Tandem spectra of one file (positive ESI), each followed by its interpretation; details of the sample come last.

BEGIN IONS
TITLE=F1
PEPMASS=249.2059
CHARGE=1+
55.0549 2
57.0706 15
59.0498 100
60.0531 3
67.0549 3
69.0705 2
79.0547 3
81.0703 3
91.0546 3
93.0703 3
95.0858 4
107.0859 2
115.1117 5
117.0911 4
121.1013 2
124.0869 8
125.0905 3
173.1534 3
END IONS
C13H29O4+; most likely C13H28O4 as [M+H]+. No structure assigned. Class: Organooxygen compounds. Retention 2.7 min.
Annotated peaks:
115.1117 C7H15O+
59.0498 C3H7O+
57.0706 C4H9+
Chance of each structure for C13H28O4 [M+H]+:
Tri(propylene glycol) butyl ether, CCCCOCC(C)OCC(C)OCC(C)O (11%)
2-[2-(2-butoxypropoxy)propoxy]propan-1-ol, CCCCOC(C)COC(C)COC(C)CO (4%)
3-[3-(3-butoxypropoxy)propoxy]propan-1-ol, CCCCOCCCOCCCOCCCO (3%)
something else (82%)

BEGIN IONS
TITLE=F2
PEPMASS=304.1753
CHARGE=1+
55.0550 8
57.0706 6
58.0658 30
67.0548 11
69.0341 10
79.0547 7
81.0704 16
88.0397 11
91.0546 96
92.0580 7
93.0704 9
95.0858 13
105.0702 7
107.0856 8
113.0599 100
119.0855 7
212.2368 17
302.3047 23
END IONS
The ion is C14H26NO6+. Retention 2.9 min.
Annotated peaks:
119.0855 C9H11+
113.0599 C6H9O2+
107.0856 C8H11+
105.0702 C8H9+
95.0858 C7H11+
93.0704 C7H9+
91.0546 C7H7+
81.0704 C6H9+
79.0547 C6H7+
69.0341 C4H5O+
67.0548 C5H7+
57.0706 C4H9+
55.0550 C4H7+

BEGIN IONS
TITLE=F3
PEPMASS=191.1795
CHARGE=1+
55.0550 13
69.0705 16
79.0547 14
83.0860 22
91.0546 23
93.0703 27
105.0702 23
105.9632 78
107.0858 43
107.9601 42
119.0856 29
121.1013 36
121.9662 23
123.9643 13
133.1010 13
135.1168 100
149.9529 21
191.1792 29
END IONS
The ion is C14H23+. Possibly formed in the source. Retention 2.9 min.
Annotated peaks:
191.1792 C14H23+ (precursor)
135.1168 C10H15+ loss of C4H8
133.1010 C10H13+ loss of C4H10
121.1013 C9H13+ loss of C5H10
119.0856 C9H11+ loss of C5H12
107.0858 C8H11+ loss of C6H12
105.0702 C8H9+ loss of C6H14
93.0703 C7H9+ loss of C7H14
91.0546 C7H7+
83.0860 C6H11+
79.0547 C6H7+
69.0705 C5H9+
55.0550 C4H7+

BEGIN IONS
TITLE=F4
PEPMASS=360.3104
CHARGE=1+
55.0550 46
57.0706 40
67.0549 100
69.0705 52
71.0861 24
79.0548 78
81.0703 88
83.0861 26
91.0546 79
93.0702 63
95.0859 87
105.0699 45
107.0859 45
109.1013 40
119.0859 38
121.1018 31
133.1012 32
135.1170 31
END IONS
Tentative composition C20H42NO4+. Retention 2.9 min.
Annotated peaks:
135.1170 C10H15+
133.1012 C10H13+
121.1018 C9H13+
119.0859 C9H11+
109.1013 C8H13+
107.0859 C8H11+
105.0699 C8H9+
95.0859 C7H11+
93.0702 C7H9+
91.0546 C7H7+
83.0861 C6H11+
81.0703 C6H9+
79.0548 C6H7+
71.0861 C5H11+
69.0705 C5H9+
67.0549 C5H7+
57.0706 C4H9+
55.0550 C4H7+

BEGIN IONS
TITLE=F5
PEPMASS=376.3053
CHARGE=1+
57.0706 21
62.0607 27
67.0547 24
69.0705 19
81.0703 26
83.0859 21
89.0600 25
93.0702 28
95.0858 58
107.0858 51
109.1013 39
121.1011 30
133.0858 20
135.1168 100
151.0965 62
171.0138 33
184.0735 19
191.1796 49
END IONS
The ion is C20H42NO5+. Retention 2.9 min.
Annotated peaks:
191.1796 C14H23+
151.0965 C6H15O4+
135.1168 C10H15+
121.1011 C9H13+
109.1013 C8H13+
107.0858 C8H11+
95.0858 C7H11+
93.0702 C7H9+
83.0859 C6H11+
81.0703 C6H9+
69.0705 C5H9+
67.0547 C5H7+
57.0706 C4H9+

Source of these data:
Mass spectrometer: Q Exactive Plus
Sample metadata: run type: blank; method: C8 column, positive mode, Q Exactive Plus
Title: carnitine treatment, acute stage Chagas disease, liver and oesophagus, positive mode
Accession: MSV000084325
